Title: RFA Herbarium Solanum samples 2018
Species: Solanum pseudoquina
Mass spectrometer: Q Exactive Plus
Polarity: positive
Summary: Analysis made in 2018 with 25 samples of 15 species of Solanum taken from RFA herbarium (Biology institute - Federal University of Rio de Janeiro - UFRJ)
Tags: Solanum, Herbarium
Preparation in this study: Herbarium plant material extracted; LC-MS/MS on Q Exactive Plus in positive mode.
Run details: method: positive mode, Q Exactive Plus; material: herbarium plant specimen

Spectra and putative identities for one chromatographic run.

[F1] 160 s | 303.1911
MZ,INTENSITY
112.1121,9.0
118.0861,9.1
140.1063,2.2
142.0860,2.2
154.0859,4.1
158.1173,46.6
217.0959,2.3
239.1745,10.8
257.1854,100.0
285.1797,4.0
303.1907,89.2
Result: Ion C14H27N2O5+, likely [M+H]+ of C14H26N2O5; structure open. Likely class: Carboxylic acids and derivatives. Confidence 0.99.
Fragment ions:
- m/z 303.1907 C14H27N2O5+ (precursor)
- m/z 257.1854 C13H25N2O3+ (loss of CH2O2)
- m/z 239.1745 C13H23N2O2+ (loss of CH2O2 + H2O)
- m/z 158.1173 C8H16NO2+ (loss of C6H11NO3)
- m/z 154.0859 C8H12NO2+ (loss of C6H15NO3)
- m/z 118.0861 C5H12NO2+ (loss of C9H15NO3)
- m/z 112.1121 C7H14N+ (loss of C7H13NO5)

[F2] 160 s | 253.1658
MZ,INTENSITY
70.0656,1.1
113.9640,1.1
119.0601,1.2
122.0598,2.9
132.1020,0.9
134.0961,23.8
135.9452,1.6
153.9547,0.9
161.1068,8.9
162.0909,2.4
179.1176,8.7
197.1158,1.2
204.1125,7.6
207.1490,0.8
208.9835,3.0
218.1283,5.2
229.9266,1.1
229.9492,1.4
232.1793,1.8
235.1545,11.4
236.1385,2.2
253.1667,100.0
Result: The ion is C12H21N4O2+. Confidence 0.99.
Fragment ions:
- m/z 253.1667 C12H21N4O2+ (precursor)
- m/z 236.1385 C12H18N3O2+ (loss of NH3)
- m/z 235.1545 C12H19N4O+ (loss of H2O)
- m/z 218.1283 C12H16N3O+ (loss of H2O + NH3)
- m/z 204.1125 C11H14N3O+ (loss of CH7NO)
- m/z 179.1176 C10H15N2O+ (loss of C2H6N2O)
- m/z 162.0909 C10H12NO+ (loss of C2H9N3O)
- m/z 161.1068 C10H13N2+ (loss of C2H8N2O2)
- m/z 134.0961 C9H12N+ (loss of C3H9N3O2)
- m/z 122.0598 C7H8NO+ (loss of C5H13N3O)
- m/z 119.0601 C7H7N2+ (loss of C5H14N2O2)
- m/z 70.0656 C4H8N+ (loss of C8H13N3O2)

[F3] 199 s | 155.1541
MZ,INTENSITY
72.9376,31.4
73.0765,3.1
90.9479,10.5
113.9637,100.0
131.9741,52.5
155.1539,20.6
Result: Not annotated.

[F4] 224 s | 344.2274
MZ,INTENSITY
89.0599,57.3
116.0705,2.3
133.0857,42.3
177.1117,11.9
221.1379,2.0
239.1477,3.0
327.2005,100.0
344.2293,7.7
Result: heptaethylene glycol, OCCOCCOCCOCCOCCOCCOCCO; C14H30O8, [M+NH4]+. No standard was run. Likely class: Organooxygen compounds. Confidence 0.94.
Fragment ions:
- m/z 344.2293 C14H34NO8+ (precursor)
- m/z 327.2005 C14H31O8+ (loss of NH3)
- m/z 177.1117 C8H17O4+ from *CCOCCOCCOCCO
- m/z 133.0857 C6H13O3+ from *CCOCCOCCO
- m/z 89.0599 C4H9O2+ from *CCOCCO
Ranked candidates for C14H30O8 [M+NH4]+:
- heptaethylene glycol, OCCOCCOCCOCCOCCOCCOCCO, p=0.94
- none of these, p=0.06

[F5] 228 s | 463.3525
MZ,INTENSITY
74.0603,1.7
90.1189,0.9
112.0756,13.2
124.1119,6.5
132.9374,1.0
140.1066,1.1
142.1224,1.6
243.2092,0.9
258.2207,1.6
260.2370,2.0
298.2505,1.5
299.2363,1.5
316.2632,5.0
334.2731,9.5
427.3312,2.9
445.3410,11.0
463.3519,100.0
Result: Ion C27H47N2O4+, likely [M+H]+ of C27H46N2O4; structure open. Likely class: Steroids and steroid derivatives. Confidence 0.85.
Fragment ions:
- m/z 463.3519 C27H47N2O4+ (precursor)
- m/z 445.3410 C27H45N2O3+ (loss of H2O)
- m/z 427.3312 C27H43N2O2+ (loss of 2 H2O)
- m/z 334.2731 C21H36NO2+ (loss of C6H11NO2)
- m/z 316.2632 C21H34NO+ (loss of C6H13NO3)
- m/z 299.2363 C21H31O+ (loss of C6H16N2O3)
- m/z 260.2370 C18H30N+
- m/z 258.2207 C18H28N+
- m/z 142.1224 C8H16NO+
- m/z 140.1066 C8H14NO+
- m/z 124.1119 C8H14N+
- m/z 112.0756 C6H10NO+
- m/z 74.0603 C3H8NO+

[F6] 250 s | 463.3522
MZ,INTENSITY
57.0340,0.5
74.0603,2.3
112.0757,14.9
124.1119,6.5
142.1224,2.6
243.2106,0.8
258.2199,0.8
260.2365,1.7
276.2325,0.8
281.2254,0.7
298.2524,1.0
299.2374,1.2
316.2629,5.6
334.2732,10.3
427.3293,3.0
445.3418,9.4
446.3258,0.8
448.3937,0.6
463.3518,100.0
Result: Ion C27H47N2O4+, likely [M+H]+ of C27H46N2O4; structure open. Confidence 0.85.
Fragment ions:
- m/z 463.3518 C27H47N2O4+ (precursor)
- m/z 446.3258 C27H44NO4+ (loss of NH3)
- m/z 445.3418 C27H45N2O3+ (loss of H2O)
- m/z 334.2732 C21H36NO2+ (loss of C6H11NO2)
- m/z 316.2629 C21H34NO+ (loss of C6H13NO3)
- m/z 299.2374 C21H31O+ (loss of C6H16N2O3)
- m/z 298.2524 C21H32N+ (loss of C6H15NO4)
- m/z 276.2325 C18H30NO+ (loss of C9H17NO3)
- m/z 260.2365 C18H30N+
- m/z 243.2106 C18H27+
- m/z 142.1224 C8H16NO+
- m/z 124.1119 C8H14N+
- m/z 112.0757 C6H10NO+
- m/z 74.0603 C3H8NO+

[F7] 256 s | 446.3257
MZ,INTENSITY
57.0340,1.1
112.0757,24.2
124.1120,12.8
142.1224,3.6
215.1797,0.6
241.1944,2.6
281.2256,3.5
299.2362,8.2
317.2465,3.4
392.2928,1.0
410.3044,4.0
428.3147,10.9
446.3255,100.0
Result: The ion is C27H44NO4+. Likely class: Steroids and steroid derivatives. Confidence 1.00.
Fragment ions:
- m/z 446.3255 C27H44NO4+ (precursor)
- m/z 428.3147 C27H42NO3+ (loss of H2O)
- m/z 410.3044 C27H40NO2+ (loss of 2 H2O)
- m/z 317.2465 C21H33O2+ (loss of C6H11NO2)
- m/z 299.2362 C21H31O+ (loss of C6H13NO3)
- m/z 281.2256 C21H29+ (loss of C6H15NO4)
- m/z 241.1944 C18H25+
- m/z 142.1224 C8H16NO+
- m/z 124.1120 C8H14N+
- m/z 112.0757 C6H10NO+
- m/z 57.0340 C3H5O+

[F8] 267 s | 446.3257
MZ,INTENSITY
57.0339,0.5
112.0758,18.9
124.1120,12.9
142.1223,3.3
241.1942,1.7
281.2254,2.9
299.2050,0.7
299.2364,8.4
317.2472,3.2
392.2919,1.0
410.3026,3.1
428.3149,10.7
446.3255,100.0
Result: The ion is C27H44NO4+. Likely class: Steroids and steroid derivatives. Confidence 1.00.
Fragment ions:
- m/z 446.3255 C27H44NO4+ (precursor)
- m/z 428.3149 C27H42NO3+ (loss of H2O)
- m/z 317.2472 C21H33O2+ (loss of C6H11NO2)
- m/z 299.2364 C21H31O+ (loss of C6H13NO3)
- m/z 281.2254 C21H29+ (loss of C6H15NO4)
- m/z 241.1942 C18H25+
- m/z 142.1223 C8H16NO+
- m/z 124.1120 C8H14N+
- m/z 112.0758 C6H10NO+

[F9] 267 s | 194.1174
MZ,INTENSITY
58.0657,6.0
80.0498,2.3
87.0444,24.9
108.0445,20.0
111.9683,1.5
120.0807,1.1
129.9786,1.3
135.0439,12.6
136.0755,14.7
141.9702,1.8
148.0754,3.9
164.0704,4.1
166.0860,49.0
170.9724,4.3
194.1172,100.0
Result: The ion is C11H16NO2+. Confidence 0.96.
Fragment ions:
- m/z 194.1172 C11H16NO2+ (precursor)
- m/z 166.0860 C9H12NO2+ (loss of C2H4)
- m/z 164.0704 C9H10NO2+ (loss of C2H6)
- m/z 148.0754 C9H10NO+ (loss of C2H6O)
- m/z 136.0755 C8H10NO+ (loss of C3H6O)
- m/z 135.0439 C8H7O2+ (loss of C3H9N)
- m/z 108.0445 C6H6NO+ (loss of C5H10O)
- m/z 87.0444 C4H7O2+ (loss of C7H9N)
- m/z 80.0498 C5H6N+ (loss of C6H10O2)
- m/z 58.0657 C3H8N+ (loss of C8H8O2)

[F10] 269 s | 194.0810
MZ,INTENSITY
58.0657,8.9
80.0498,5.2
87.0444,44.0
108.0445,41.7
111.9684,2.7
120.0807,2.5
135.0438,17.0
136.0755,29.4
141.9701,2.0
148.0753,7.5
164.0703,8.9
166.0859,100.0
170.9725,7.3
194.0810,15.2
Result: The ion is C10H12NO3+. Confidence 1.00.
Fragment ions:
- m/z 194.0810 C10H12NO3+ (precursor)
- m/z 166.0859 C9H12NO2+ (loss of CO)
- m/z 164.0703 C9H10NO2+ (loss of CH2O)
- m/z 148.0753 C9H10NO+ (loss of CH2O2)
- m/z 136.0755 C8H10NO+ (loss of C2H2O2)
- m/z 135.0438 C8H7O2+ (loss of C2H5NO)
- m/z 108.0445 C6H6NO+ (loss of C4H6O2)
- m/z 87.0444 C4H7O2+ (loss of C6H5NO)
- m/z 80.0498 C5H6N+ (loss of C5H6O3)
- m/z 58.0657 C3H8N+ (loss of C7H4O3)
Ranked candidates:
- 4-[2-formyl-5-(hydroxymethyl)pyrrol-1-yl]butanoic acid, O=Cc1ccc(CO)n1CCCC(=O)O as [M+H-H2O]+, p=0.19
- CCC1C(=O)OCc2ccc(C=O)n21 as [M+H]+, p=0.04
- none of these, p=0.77

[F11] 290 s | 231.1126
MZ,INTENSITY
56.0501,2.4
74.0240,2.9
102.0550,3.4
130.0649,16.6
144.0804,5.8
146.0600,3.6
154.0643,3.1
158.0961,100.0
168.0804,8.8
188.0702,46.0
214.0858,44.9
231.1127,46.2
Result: Putatively Tetrahydroharman-3-carboxylic acid (C13H14N2O2, [M+H]+): CC1NC(C(=O)O)Cc2c1[nH]c1ccccc21.
Fragment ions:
- m/z 231.1127 C13H15N2O2+ (precursor)
- m/z 214.0858 C13H12NO2+ (loss of NH3)
- m/z 188.0702 C11H10NO2+ (loss of C2H5N)
- m/z 168.0804 C12H10N+ (loss of CH5NO2)
- m/z 158.0961 C11H12N+ (loss of C2H3NO2)
- m/z 154.0643 C11H8N+ (loss of C2H7NO2)
- m/z 146.0600 C9H8NO+ (loss of C4H7NO)
- m/z 144.0804 C10H10N+ (loss of C3H5NO2)
- m/z 130.0649 C9H8N+ indolylmethyl (quinolinium)
- m/z 102.0550 C4H8NO2+ (loss of C9H7N)
- m/z 74.0240 C2H4NO2+ (loss of C11H11N)

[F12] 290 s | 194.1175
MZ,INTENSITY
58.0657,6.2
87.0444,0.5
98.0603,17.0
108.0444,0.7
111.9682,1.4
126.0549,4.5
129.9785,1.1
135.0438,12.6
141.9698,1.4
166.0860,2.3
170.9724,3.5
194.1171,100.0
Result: The ion is C11H16NO2+. Confidence 0.98.
Fragment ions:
- m/z 194.1171 C11H16NO2+ (precursor)
- m/z 166.0860 C9H12NO2+ (loss of C2H4)
- m/z 135.0438 C8H7O2+ (loss of C3H9N)
- m/z 126.0549 C6H8NO2+ (loss of C5H8)
- m/z 98.0603 C5H8NO+ (loss of C6H8O)
- m/z 58.0657 C3H8N+ (loss of C8H8O2)

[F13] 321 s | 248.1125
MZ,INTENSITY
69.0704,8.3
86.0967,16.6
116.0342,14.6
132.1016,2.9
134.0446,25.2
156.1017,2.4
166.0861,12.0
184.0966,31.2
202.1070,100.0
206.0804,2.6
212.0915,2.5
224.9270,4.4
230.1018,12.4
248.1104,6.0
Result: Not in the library, but it fragments like 2-(3-carboxypropanoylamino)-3-methylpentanoic acid (CCC(C)C(NC(=O)CCC(=O)O)C(=O)O) offset by +15.9949 = +O. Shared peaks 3, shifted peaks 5. So [M+H]+ of C10H17NO6. The scaffold is a hypothesis.
Fragment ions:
- m/z 248.1104 C10H18NO6+ (precursor)
- m/z 230.1018 C10H16NO5+ (loss of H2O)
- m/z 202.1070 C9H16NO4+ (loss of CH2O2)
- m/z 184.0966 C9H14NO3+ (loss of CH2O2 + H2O)
- m/z 134.0446 C4H8NO4+ (loss of C6H10O2)
- m/z 132.1016 C6H14NO2+ (loss of C4H4O4)
- m/z 116.0342 C4H6NO3+ (loss of C6H12O3)
- m/z 86.0967 C5H12N+ (loss of C5H6O6)
- m/z 69.0704 C5H9+ (loss of C5H9NO6)

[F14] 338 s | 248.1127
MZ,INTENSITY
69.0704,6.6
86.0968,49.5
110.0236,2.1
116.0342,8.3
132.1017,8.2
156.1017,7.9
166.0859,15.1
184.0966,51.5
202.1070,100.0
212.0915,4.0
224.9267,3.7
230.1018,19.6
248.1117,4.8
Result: Level 3: related to the [M+H]+ ion of 2-(3-carboxypropanoylamino)-3-methylpentanoic acid, CCC(C)C(NC(=O)CCC(=O)O)C(=O)O, with +O (+15.9949 Da). (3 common, 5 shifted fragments) Formula C10H17NO6, [M+H]+. Most simply an extra oxygen (hydroxylated or oxidized form), position undetermined. Treat the relationship as a lead only.
Fragment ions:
- m/z 248.1117 C10H18NO6+ (precursor)
- m/z 230.1018 C10H16NO5+ (loss of H2O)
- m/z 202.1070 C9H16NO4+ (loss of CH2O2)
- m/z 184.0966 C9H14NO3+ (loss of CH2O2 + H2O)
- m/z 132.1017 C6H14NO2+ (loss of C4H4O4)
- m/z 116.0342 C4H6NO3+ (loss of C6H12O3)
- m/z 86.0968 C5H12N+ (loss of C5H6O6)
- m/z 69.0704 C5H9+ (loss of C5H9NO6)

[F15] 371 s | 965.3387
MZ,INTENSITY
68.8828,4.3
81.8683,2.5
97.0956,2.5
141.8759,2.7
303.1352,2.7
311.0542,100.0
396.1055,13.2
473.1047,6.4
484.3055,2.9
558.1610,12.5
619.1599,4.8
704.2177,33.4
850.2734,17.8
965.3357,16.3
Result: Not annotated.

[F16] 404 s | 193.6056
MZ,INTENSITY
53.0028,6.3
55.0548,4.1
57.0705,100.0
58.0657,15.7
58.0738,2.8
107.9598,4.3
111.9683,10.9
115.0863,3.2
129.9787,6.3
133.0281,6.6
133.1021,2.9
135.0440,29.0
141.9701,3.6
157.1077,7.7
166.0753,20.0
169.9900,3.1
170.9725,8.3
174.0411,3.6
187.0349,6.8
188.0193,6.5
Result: Unknown.

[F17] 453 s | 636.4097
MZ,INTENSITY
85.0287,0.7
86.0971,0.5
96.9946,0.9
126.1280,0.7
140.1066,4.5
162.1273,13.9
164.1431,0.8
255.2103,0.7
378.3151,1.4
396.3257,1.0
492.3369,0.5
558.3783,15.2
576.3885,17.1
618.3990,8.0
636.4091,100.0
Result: The ion is C35H58NO9+. Likely class: Steroids and steroid derivatives. Confidence 0.97.
Fragment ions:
- m/z 636.4091 C35H58NO9+ (precursor)
- m/z 618.3990 C35H56NO8+ (loss of H2O)
- m/z 576.3885 C33H54NO7+ (loss of C2H4O2)
- m/z 558.3783 C33H52NO6+ (loss of C2H6O3)
- m/z 396.3257 C27H42NO+
- m/z 378.3151 C27H40N+
- m/z 255.2103 C19H27+
- m/z 164.1431 C11H18N+
- m/z 162.1273 C11H16N+
- m/z 140.1066 C8H14NO+
- m/z 126.1280 C8H16N+
- m/z 85.0287 C4H5O2+

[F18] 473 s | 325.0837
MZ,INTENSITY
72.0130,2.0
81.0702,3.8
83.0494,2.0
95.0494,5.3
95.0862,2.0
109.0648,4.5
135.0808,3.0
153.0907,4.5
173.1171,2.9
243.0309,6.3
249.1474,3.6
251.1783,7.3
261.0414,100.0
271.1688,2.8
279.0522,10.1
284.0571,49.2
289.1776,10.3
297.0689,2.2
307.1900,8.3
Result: No confident match or formula.

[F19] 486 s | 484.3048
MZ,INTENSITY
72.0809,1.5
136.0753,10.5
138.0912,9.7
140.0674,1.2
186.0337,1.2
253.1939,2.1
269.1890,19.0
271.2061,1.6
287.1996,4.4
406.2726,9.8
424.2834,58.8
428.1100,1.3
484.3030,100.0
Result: The ion is C29H42NO5+. Likely class: Steroids and steroid derivatives. Confidence 1.00.
Fragment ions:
- m/z 484.3030 C29H42NO5+ (precursor)
- m/z 424.2834 C27H38NO3+ (loss of C2H4O2)
- m/z 406.2726 C27H36NO2+ (loss of C2H6O3)
- m/z 287.1996 C19H27O2+ (loss of C10H15NO3)
- m/z 269.1890 C19H25O+
- m/z 138.0912 C8H12NO+
- m/z 136.0753 C8H10NO+

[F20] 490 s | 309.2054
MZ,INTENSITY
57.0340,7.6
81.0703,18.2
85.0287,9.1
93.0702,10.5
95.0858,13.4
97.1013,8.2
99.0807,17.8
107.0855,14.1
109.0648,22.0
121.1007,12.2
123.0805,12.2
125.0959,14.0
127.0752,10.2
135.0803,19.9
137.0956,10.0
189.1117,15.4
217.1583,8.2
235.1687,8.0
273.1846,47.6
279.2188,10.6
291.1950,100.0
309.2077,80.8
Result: No annotation.

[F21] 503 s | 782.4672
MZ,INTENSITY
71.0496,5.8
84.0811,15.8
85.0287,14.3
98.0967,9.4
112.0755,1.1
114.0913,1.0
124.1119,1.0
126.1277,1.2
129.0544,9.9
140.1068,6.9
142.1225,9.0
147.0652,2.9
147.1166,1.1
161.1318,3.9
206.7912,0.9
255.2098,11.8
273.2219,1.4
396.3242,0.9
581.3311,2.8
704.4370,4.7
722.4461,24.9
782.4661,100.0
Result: Ion C41H68NO13+, likely [M+H]+ of C41H67NO13; structure open. Likely class: Steroids and steroid derivatives. Confidence 0.91.
Fragment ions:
- m/z 782.4661 C41H68NO13+ (precursor)
- m/z 722.4461 C39H64NO11+ (loss of C2H4O2)
- m/z 704.4370 C39H62NO10+ (loss of C2H6O3)
- m/z 581.3311 C31H49O10+
- m/z 273.2219 C19H29O+
- m/z 255.2098 C19H27+
- m/z 161.1318 C12H17+
- m/z 147.1166 C11H15+
- m/z 147.0652 C6H11O4+
- m/z 142.1225 C8H16NO+
- m/z 140.1068 C8H14NO+
- m/z 129.0544 C6H9O3+
- m/z 126.1277 C8H16N+
- m/z 124.1119 C8H14N+
- m/z 114.0913 C6H12NO+
- m/z 112.0755 C6H10NO+
- m/z 98.0967 C6H12N+
- m/z 85.0287 C4H5O2+
- m/z 84.0811 C5H10N+
- m/z 71.0496 C4H7O+

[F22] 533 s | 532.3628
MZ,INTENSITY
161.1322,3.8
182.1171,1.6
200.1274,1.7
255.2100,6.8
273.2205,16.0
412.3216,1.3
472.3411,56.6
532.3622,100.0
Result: The ion is C31H50NO6+. Likely class: Steroids and steroid derivatives. Confidence 0.97.
Fragment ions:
- m/z 532.3622 C31H50NO6+ (precursor)
- m/z 472.3411 C29H46NO4+ (loss of C2H4O2)
- m/z 273.2205 C19H29O+
- m/z 255.2100 C19H27+
- m/z 161.1322 C12H17+

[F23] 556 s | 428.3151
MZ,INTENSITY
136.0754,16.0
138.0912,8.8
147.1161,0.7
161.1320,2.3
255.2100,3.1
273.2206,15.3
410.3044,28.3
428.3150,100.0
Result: Ion C27H42NO3+, likely [M+H]+ of C27H41NO3; structure open. Confidence 0.92.
Fragment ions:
- m/z 428.3150 C27H42NO3+ (precursor)
- m/z 410.3044 C27H40NO2+ (loss of H2O)
- m/z 273.2206 C19H29O+ (loss of C8H13NO2)
- m/z 255.2100 C19H27+ (loss of C8H15NO3)
- m/z 161.1320 C12H17+
- m/z 138.0912 C8H12NO+
- m/z 136.0754 C8H10NO+
Ranked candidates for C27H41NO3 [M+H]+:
- Cc1cnc(C(C)C2C(O)CC3C4CCC5CC(O)CCC5(C)C4CCC32C)c(O)c1 (in silico), p=0.17
- none of these, p=0.83

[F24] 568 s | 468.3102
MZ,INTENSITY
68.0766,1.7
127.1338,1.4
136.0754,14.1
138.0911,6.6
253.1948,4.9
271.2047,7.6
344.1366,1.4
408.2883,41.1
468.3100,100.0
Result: Ion C29H42NO4+, likely [M+H]+ of C29H41NO4; structure open. Likely class: Steroids and steroid derivatives. Confidence 0.79.
Fragment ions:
- m/z 468.3100 C29H42NO4+ (precursor)
- m/z 408.2883 C27H38NO2+ (loss of C2H4O2)
- m/z 271.2047 C19H27O+ (loss of C10H15NO3)
- m/z 253.1948 C19H25+
- m/z 138.0911 C8H12NO+
- m/z 136.0754 C8H10NO+
Ranked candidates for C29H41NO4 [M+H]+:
- CC(=O)OC1CCC2(C)C(C1)C(=O)CC1C2CCC2(C)C(C(C)c3ncc(C)cc3O)CCC12, p=0.20
- CC(=O)OC1CC2C3CC=C4CC(O)CCC4(C)C3CCC2(C)C1C(C)c1ncc(C)cc1O (in silico), p=0.03
- none of these, p=0.77

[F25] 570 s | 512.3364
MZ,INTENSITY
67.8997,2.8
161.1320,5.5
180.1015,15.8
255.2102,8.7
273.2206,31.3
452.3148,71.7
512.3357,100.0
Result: The ion is C31H46NO5+. Likely class: Steroids and steroid derivatives. Confidence 0.96.
Fragment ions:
- m/z 512.3357 C31H46NO5+ (precursor)
- m/z 452.3148 C29H42NO3+ (loss of C2H4O2)
- m/z 273.2206 C19H29O+
- m/z 255.2102 C19H27+
- m/z 180.1015 C10H14NO2+
- m/z 161.1320 C12H17+
